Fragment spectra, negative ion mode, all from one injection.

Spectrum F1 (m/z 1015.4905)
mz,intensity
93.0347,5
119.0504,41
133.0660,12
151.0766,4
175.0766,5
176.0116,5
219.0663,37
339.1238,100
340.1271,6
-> No annotation. Collision energy 27.5.

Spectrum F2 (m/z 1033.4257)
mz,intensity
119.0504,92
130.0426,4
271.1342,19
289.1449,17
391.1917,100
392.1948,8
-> No annotation. Collision energy 27.5.

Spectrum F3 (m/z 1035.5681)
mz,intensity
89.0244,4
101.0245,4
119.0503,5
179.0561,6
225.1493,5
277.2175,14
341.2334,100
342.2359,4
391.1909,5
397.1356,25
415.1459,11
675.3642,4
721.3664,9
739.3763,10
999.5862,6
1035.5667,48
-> No confident match or formula. Collision energy 27.5.

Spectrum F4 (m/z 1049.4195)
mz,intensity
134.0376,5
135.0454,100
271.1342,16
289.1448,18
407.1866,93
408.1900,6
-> No confident match or formula. Collision energy 27.5.

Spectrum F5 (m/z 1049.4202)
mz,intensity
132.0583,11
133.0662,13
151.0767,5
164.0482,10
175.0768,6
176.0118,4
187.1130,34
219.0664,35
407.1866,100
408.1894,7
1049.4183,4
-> No confident match or formula. Collision energy 27.5.

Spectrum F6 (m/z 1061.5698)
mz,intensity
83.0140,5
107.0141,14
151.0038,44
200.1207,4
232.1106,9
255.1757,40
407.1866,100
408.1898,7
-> Not annotated. Collision energy 27.5.

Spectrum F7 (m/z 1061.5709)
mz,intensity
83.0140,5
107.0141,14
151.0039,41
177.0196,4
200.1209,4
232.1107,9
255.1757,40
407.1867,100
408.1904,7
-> No annotation. Collision energy 27.5.

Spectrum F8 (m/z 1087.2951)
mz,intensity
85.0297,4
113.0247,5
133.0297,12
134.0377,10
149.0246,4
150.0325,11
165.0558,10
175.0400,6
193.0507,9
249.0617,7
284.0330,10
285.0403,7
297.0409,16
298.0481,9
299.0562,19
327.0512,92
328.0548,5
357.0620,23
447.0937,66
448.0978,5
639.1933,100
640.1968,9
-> No confident match or formula. Collision energy 27.5.

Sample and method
Organism listed for the study: Rhynchosia volubilis
Mass spectrometer: Q Exactive
Data set: Reference metabolome of Rhynchosia volubilis, several tissues, redundant spectra removed
